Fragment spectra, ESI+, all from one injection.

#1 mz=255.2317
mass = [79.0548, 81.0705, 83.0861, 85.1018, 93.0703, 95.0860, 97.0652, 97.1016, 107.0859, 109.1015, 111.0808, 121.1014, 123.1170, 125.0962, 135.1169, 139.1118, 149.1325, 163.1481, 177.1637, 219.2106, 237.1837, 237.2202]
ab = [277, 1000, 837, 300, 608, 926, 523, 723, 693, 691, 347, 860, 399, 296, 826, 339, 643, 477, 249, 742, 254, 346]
ion = ["C6H7+ loss of C10H24O2", "C6H9+ loss of C10H22O2", "C6H11+ loss of C10H20O2", "C6H13+ loss of C10H18O2", "C7H9+ loss of C9H22O2", "C7H11+ loss of C9H20O2", "C6H9O+ loss of C10H22O", "C7H13+ loss of C9H18O2", "C8H11+ loss of C8H20O2", "C8H13+ loss of C8H18O2", "C7H11O+ loss of C9H20O", "", "C9H15+ loss of C7H16O2", "C8H13O+ loss of C8H18O", "C10H15+ loss of C6H16O2", "C9H15O+ loss of C7H16O", "", "", "C13H21+ loss of C3H10O2", "C16H27+ loss of 2 H2O", "", ""]
Best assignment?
Ion formula C16H31O2+; adduct and structure open. Confidence 1.00. Observed at 10.1 min.

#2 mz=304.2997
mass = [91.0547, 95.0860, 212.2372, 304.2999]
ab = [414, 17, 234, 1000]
ion = ["C7H7+", "C7H11+", "C14H30N+ loss of C7H8", "C21H38N+ (precursor)"]
What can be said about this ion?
[M]+ of C21H38N: Benzododecinium, CCCCCCCCCCCC[N+](C)(C)Cc1ccccc1, or an isomer much like it. Confidence 0.96. Observed at 10.4 min.
Chance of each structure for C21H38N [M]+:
- 96% Benzododecinium, CCCCCCCCCCCC[N+](C)(C)Cc1ccccc1
- 4% something else

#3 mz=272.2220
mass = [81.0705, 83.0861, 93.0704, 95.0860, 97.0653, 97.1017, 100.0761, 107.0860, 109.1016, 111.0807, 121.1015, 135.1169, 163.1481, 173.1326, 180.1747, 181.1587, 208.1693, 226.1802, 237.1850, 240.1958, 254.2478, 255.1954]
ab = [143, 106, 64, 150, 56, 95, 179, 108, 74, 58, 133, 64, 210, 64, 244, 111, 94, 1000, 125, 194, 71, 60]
ion = ["C6H9+ loss of C9H21NO3", "C6H11+ loss of C9H19NO3", "C7H9+ loss of C8H21NO3", "C7H11+ loss of C8H19NO3", "C6H9O+ loss of C9H21NO2", "C7H13+ loss of C8H17NO3", "C5H10NO+ loss of C10H20O2", "C8H11+ loss of C7H19NO3", "C8H13+ loss of C7H17NO3", "C7H11O+ loss of C8H19NO2", "", "C10H15+ loss of C5H15NO3", "C12H19+ loss of C3H11NO3", "C13H17+ loss of C2H13NO3", "C12H22N+ loss of C3H8O3", "C12H21O+ loss of C3H9NO2", "C13H22NO+ loss of C2H8O2", "C13H24NO2+ loss of C2H6O", "C15H25O2+ loss of H2O + NH3", "C14H26NO2+ loss of CH4O", "", "C15H27O3+ loss of NH3"]
What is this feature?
Ion formula C15H30NO3+; adduct and structure open. Confidence 1.00. Observed at 9.6 min.

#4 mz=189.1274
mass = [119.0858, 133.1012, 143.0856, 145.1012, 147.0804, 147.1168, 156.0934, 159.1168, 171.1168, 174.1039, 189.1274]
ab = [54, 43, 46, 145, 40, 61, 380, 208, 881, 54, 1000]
ion = ["C9H11+ loss of C4H6O", "", "C11H11+ loss of C2H6O", "C11H13+ loss of C2H4O", "C10H11O+ loss of C3H6", "C11H15+ loss of C2H2O", "C12H12+•", "C12H15+ loss of CH2O", "C13H15+ loss of H2O", "", "C13H17O+ (precursor)"]
Best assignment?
Ion formula C13H17O+; adduct and structure open. Confidence 1.00. Observed at 9.8 min.

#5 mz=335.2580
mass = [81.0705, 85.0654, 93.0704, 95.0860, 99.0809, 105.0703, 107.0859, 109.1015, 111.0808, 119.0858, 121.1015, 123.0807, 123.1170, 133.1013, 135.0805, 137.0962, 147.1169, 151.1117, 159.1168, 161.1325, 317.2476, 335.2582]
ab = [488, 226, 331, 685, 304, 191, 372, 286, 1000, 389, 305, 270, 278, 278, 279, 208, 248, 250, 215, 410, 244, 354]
ion = ["C6H9+", "C5H9O+", "C7H9+", "C7H11+", "C6H11O+", "C8H9+", "C8H11+", "C8H13+", "C7H11O+", "C9H11+", "", "", "C9H15+", "", "", "", "C11H15+ loss of C10H20O3", "C10H15O+ loss of C11H20O2", "C12H15+ loss of C9H20O3", "C12H17+ loss of C9H18O3", "C21H33O2+ loss of H2O", "C21H35O3+ (precursor)"]
Identity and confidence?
Ion formula C21H35O3+; adduct and structure open. May be an in-source fragment. Confidence 1.00. Observed at 10.1 min.

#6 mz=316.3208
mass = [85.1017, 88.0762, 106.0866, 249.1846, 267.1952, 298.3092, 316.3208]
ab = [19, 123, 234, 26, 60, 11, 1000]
ion = ["C6H13+", "", "", "", "", "", "C19H42NO2+ (precursor)"]
What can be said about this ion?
Ion formula C19H42NO2+; adduct and structure open. Confidence 1.00. Observed at 10.2 min.

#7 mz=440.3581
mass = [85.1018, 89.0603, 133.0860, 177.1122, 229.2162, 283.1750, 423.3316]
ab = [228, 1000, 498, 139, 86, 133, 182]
ion = ["C6H13+", "C4H9O2+", "", "C8H17O4+", "C14H29O2+", "C12H27O7+ loss of C10H23N", "C22H47O7+ loss of NH3"]
What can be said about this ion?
Likely formula C22H46O7 ([M+NH4]+, ion C22H50NO7+). Confidence 0.99. Observed at 10.3 min.
Chance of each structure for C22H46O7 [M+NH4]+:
- 45% CCCCCCCCCCOCCOCCOCCOCCOCCOCCO
- 6% CC(C)CCCCCCCOCCOCCOCCOCCOCCOCCO
- 49% something else

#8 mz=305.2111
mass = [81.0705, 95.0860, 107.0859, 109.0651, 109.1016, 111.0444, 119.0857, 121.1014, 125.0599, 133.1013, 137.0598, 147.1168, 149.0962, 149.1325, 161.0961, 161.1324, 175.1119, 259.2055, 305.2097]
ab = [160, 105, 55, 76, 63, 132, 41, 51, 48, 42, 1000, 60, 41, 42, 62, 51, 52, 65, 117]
ion = ["C6H9+", "C7H11+", "C8H11+ loss of C11H18O3", "C7H9O+ loss of C12H20O2", "C8H13+ loss of C11H16O3", "C6H7O2+ loss of C13H22O", "C9H11+ loss of C10H18O3", "", "C7H9O2+ loss of C12H20O", "", "C8H9O2+ loss of C11H20O", "C11H15+ loss of C8H14O3", "", "C11H17+ loss of C8H12O3", "C11H13O+ loss of C8H16O2", "C12H17+ loss of C7H12O3", "C12H15O+ loss of C7H14O2", "C18H27O+ loss of CH2O2", "C19H29O3+ (precursor)"]
Best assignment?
Ion formula C19H29O3+; adduct and structure open. Confidence 0.98. Observed at 9.7 min.

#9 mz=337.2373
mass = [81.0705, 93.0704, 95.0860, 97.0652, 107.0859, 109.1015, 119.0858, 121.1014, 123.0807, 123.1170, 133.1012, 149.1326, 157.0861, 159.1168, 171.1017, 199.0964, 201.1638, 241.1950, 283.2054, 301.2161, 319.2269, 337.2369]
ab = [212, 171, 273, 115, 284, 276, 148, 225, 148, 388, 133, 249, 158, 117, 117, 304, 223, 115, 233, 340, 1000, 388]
ion = ["C6H9+", "C7H9+", "C7H11+", "C6H9O+", "C8H11+", "C8H13+", "C9H11+", "", "", "C9H15+", "", "C11H17+ loss of C9H16O4", "C8H13O3+ loss of C12H20O", "C12H15+ loss of C8H18O4", "C9H15O3+ loss of C11H18O", "C10H15O4+ loss of C10H18", "C15H21+ loss of C5H12O4", "C18H25+ loss of C2H8O4", "C20H27O+ loss of 3 H2O", "C20H29O2+ loss of 2 H2O", "C20H31O3+ loss of H2O", "C20H33O4+ (precursor)"]
Which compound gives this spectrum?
Likely formula C20H32O4 ([M+H]+, ion C20H33O4+). Confidence 0.89. Observed at 10.3 min.

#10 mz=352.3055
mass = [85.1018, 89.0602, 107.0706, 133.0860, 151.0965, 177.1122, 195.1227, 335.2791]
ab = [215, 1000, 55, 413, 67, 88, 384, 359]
ion = ["C6H13+", "", "C4H11O3+", "", "C6H15O4+", "", "C8H19O5+ loss of C10H23N", "C18H39O5+ loss of NH3"]
Best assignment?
Likely formula C18H38O5 ([M+NH4]+, ion C18H42NO5+). Likely class: Organooxygen compounds. Confidence 0.99. Observed at 10.3 min.
Chance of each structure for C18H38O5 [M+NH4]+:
- 37% 2-[2-[2-(2-decoxyethoxy)ethoxy]ethoxy]ethanol, CCCCCCCCCCOCCOCCOCCOCCO
- 5% 2-[2-[2-[2-(8-methylnonoxy)ethoxy]ethoxy]ethoxy]ethanol, CC(C)CCCCCCCOCCOCCOCCOCCO
- 58% something else

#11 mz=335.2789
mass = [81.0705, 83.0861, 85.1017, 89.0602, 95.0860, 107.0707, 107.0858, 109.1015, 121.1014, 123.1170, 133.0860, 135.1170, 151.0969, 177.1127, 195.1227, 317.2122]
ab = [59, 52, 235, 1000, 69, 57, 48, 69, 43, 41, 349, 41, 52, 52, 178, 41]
ion = ["C6H9+", "C6H11+", "C6H13+", "", "C7H11+", "C4H11O3+", "C8H11+", "C8H13+", "", "C9H15+", "", "C10H15+", "C6H15O4+ loss of C12H24O", "", "C8H19O5+ loss of C10H20", ""]
Best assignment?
Likely formula C18H38O5 ([M+H]+, ion C18H39O5+). Confidence 0.97. Observed at 10.3 min.
Chance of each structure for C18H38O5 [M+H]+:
- 30% 2-[2-[2-(2-decoxyethoxy)ethoxy]ethoxy]ethanol, CCCCCCCCCCOCCOCCOCCOCCO
- 7% 2-[2-[2-[2-(3-methylnonoxy)ethoxy]ethoxy]ethoxy]ethanol, CCCCCCC(C)CCOCCOCCOCCOCCO
- 6% 2-[2-[2-[2-(8-methylnonoxy)ethoxy]ethoxy]ethoxy]ethanol, CC(C)CCCCCCCOCCOCCOCCOCCO
- 3% 2-[2-[2-[2-(7-methylnonoxy)ethoxy]ethoxy]ethoxy]ethanol, CCC(C)CCCCCCOCCOCCOCCOCCO
- 54% something else

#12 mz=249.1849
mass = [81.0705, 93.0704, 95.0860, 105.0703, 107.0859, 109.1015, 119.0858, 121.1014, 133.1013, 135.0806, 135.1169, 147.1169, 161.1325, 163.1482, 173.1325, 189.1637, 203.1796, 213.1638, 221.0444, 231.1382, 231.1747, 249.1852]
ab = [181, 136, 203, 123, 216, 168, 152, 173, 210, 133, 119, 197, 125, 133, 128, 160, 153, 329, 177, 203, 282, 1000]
ion = ["C6H9+ loss of C10H16O2", "C7H9+ loss of C9H16O2", "C7H11+ loss of C9H14O2", "C8H9+ loss of C8H16O2", "C8H11+ loss of C8H14O2", "C8H13+ loss of C8H12O2", "C9H11+ loss of C7H14O2", "", "", "", "C10H15+ loss of C6H10O2", "C11H15+ loss of C5H10O2", "C12H17+ loss of C4H8O2", "C12H19+ loss of C4H6O2", "C13H17+ loss of C3H8O2", "C14H21+ loss of C2H4O2", "C15H23+ loss of CH2O2", "C16H21+ loss of 2 H2O", "", "", "C16H23O+ loss of H2O", "C16H25O2+ (precursor)"]
Annotation?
Ion formula C16H25O2+; adduct and structure open. Confidence 1.00. Observed at 9.9 min.

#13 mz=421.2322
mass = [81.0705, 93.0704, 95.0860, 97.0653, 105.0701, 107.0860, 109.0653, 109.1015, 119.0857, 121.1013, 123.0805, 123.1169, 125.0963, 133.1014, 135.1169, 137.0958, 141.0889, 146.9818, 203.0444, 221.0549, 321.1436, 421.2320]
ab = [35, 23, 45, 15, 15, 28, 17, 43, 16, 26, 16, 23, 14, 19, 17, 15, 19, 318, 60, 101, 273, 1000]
ion = ["C6H9+", "C7H9+", "C7H11+", "C6H9O+", "C8H9+", "C8H11+", "C7H9O+", "C8H13+", "C9H11+", "", "", "C9H15+", "C8H13O+", "", "C10H15+", "", "C6H14NaO2+", "C2H5NaO4P+", "C6H13NaO4P+", "C6H15NaO5P+", "C12H27NaO6P+ loss of C6H12O", "C18H39NaO7P+ (precursor)"]
What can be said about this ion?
Likely formula C18H39O7P ([M+Na]+, ion C18H39NaO7P+). Confidence 0.93. Observed at 10.4 min.
Chance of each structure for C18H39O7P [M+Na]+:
- 16% Tri(butoxyethyl)phosphate, CCCCOCCOP(=O)(OCCOCCCC)OCCOCCCC
- 84% something else

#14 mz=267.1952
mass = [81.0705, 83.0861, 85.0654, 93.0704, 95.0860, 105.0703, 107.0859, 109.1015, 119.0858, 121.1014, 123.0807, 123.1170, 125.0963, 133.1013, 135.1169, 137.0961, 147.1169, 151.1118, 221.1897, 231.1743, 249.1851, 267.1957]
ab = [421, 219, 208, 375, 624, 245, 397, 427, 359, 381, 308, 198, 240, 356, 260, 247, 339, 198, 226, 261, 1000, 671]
ion = ["C6H9+ loss of C10H18O3", "C6H11+ loss of C10H16O3", "C5H9O+ loss of C11H18O2", "C7H9+ loss of C9H18O3", "C7H11+ loss of C9H16O3", "C8H9+ loss of C8H18O3", "C8H11+ loss of C8H16O3", "C8H13+ loss of C8H14O3", "C9H11+ loss of C7H16O3", "", "", "C9H15+ loss of C7H12O3", "C8H13O+ loss of C8H14O2", "", "C10H15+ loss of C6H12O3", "", "C11H15+ loss of C5H12O3", "C10H15O+ loss of C6H12O2", "C15H25O+ loss of CH2O2", "C16H23O+ loss of 2 H2O", "C16H25O2+ loss of H2O", "C16H27O3+ (precursor)"]
Which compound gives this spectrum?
Ion formula C16H27O3+; adduct and structure open. Confidence 1.00. Observed at 9.4 min.

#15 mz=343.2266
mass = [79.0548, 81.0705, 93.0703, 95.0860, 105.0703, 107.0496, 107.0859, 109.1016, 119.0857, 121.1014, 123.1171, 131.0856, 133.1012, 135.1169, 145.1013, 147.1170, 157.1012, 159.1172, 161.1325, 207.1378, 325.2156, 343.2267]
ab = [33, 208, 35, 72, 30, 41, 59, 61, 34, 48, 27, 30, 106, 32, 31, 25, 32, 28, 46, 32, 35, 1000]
ion = ["C6H7+", "C6H9+", "C7H9+", "C7H11+", "C8H9+", "C7H7O+", "C8H11+", "C8H13+", "C9H11+", "", "C9H15+", "C10H11+", "", "C10H15+", "C11H13+ loss of C11H18O3", "C11H15+ loss of C11H16O3", "C12H13+ loss of C10H18O3", "C12H15+ loss of C10H16O3", "C12H17+ loss of C10H14O3", "C13H19O2+ loss of C9H12O", "", "C22H31O3+ (precursor)"]
Best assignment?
Ion formula C22H31O3+; adduct and structure open. Confidence 1.00. Observed at 10.1 min.
Chance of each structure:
- 15% Iloprost, CC#CCC(C)C(O)C=CC1C(O)CC2CC(=CCCCC(=O)O)CC21 as [M+H-H2O]+
- 6% CC(C(=O)O)C1CCC2C3C=CC4=CC(=O)CCC4(C)C3CCC12C as [M+H]+
- 3% 20-(oxiren-2-yl)icosa-11,13,15,17,19-pentaenoic acid, O=C(O)CCCCCCCCCC=CC=CC=CC=CC=CC1=CO1 as [M+H]+
- 76% something else

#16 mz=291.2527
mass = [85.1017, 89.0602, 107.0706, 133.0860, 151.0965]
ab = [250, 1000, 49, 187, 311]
ion = ["C6H13+", "", "C4H11O3+ loss of C12H24O", "", "C6H15O4+ loss of C10H20"]
What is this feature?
Likely formula C16H34O4 ([M+H]+, ion C16H35O4+). Likely class: Organooxygen compounds. Confidence 0.97. Observed at 10.3 min.
Chance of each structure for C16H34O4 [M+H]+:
- 30% 2-[2-(2-decoxyethoxy)ethoxy]ethanol, CCCCCCCCCCOCCOCCOCCO
- 16% 2-[2-[2-(8-methylnonoxy)ethoxy]ethoxy]ethanol, CC(C)CCCCCCCOCCOCCOCCO
- 6% 2-[2-[2-(7-methylnonoxy)ethoxy]ethoxy]ethanol, CCC(C)CCCCCCOCCOCCOCCO
- 6% 2-[2-[2-(3-methylnonoxy)ethoxy]ethoxy]ethanol, CCCCCCC(C)CCOCCOCCOCCO
- 42% something else

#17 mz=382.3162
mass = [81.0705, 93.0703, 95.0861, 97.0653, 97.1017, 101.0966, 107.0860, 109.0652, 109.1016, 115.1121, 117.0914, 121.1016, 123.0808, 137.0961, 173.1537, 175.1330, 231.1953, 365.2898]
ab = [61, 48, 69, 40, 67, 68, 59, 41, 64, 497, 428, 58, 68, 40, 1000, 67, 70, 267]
ion = ["C6H9+", "C7H9+", "C7H11+", "C6H9O+", "C7H13+", "C6H13O+", "C8H11+", "C7H9O+", "C8H13+", "C7H15O+", "C6H13O2+", "", "", "", "C10H21O2+", "C9H19O3+", "", "C19H41O6+ loss of NH3"]
Best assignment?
Likely formula C19H40O6 ([M+NH4]+, ion C19H44NO6+). Confidence 0.94. Observed at 9.7 min.
Chance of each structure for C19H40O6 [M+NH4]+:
- 47% 5,8,11,14-tetramethyl-4,7,10,13,16-pentaoxaicosan-2-ol, CCCCOCC(C)OCC(C)OCC(C)OCC(C)OCC(C)O
- 11% CCCCOC(C)COC(C)COC(C)COC(C)COC(C)CO
- 9% CC(C)COC(C)COC(C)COC(C)COC(C)COC(C)CO
- 33% something else

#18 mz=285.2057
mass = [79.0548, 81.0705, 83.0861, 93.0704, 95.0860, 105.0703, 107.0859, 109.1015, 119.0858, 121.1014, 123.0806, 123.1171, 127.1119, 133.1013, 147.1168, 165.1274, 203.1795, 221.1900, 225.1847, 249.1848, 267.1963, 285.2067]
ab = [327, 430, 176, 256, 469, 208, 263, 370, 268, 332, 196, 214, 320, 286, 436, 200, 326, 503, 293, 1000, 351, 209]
ion = ["C6H7+", "C6H9+", "C6H11+", "C7H9+ loss of C9H20O4", "C7H11+ loss of C9H18O4", "C8H9+ loss of C8H20O4", "C8H11+ loss of C8H18O4", "C8H13+ loss of C8H16O4", "C9H11+ loss of C7H18O4", "", "", "C9H15+ loss of C7H14O4", "C8H15O+ loss of C8H14O3", "", "C11H15+ loss of C5H14O4", "C11H17O+ loss of C5H12O3", "C15H23+ loss of CH6O4", "C15H25O+ loss of CH2O2 + H2O", "C14H25O2+ loss of C2H4O2", "C16H25O2+ loss of 2 H2O", "C16H27O3+ loss of H2O", "C16H29O4+ (precursor)"]
Annotation?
Ion formula C16H29O4+; adduct and structure open. Confidence 1.00. Observed at 9.7 min.

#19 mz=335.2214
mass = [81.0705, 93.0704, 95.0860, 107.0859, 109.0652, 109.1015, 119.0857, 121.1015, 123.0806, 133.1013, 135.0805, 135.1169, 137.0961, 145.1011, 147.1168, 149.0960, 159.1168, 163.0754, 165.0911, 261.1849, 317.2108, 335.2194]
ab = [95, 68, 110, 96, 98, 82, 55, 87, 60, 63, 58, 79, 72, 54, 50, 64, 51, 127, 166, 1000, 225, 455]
ion = ["C6H9+", "C7H9+", "C7H11+", "C8H11+", "C7H9O+", "C8H13+", "C9H11+", "", "", "", "", "C10H15+", "", "C11H13+ loss of C9H18O4", "C11H15+ loss of C9H16O4", "", "C12H15+ loss of C8H16O4", "C10H11O2+ loss of C10H20O2", "C10H13O2+ loss of C10H18O2", "C17H25O2+ loss of C3H6O2", "C20H29O3+ loss of H2O", "C20H31O4+ (precursor)"]
What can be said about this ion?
Likely formula C20H30O4 ([M+H]+, ion C20H31O4+). Confidence 0.84. Observed at 9.7 min.

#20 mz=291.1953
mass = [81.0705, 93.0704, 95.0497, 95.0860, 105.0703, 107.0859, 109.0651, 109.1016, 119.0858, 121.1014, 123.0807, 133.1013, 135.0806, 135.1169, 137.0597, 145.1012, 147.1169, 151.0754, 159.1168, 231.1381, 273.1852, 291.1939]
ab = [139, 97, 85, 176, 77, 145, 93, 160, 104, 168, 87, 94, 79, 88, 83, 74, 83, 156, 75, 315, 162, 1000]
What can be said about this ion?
No confident match or formula. Observed at 10.0 min.

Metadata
Organism listed for the study: Lingulodinium
Mass spectrometer: Q Exactive
Study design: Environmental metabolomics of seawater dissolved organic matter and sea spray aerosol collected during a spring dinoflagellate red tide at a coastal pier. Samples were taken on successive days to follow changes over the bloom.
Sample metadata: material: sea spray aerosol (PPL extracted); method: positive mode; setting: coastal pier, red tide bloom
Title: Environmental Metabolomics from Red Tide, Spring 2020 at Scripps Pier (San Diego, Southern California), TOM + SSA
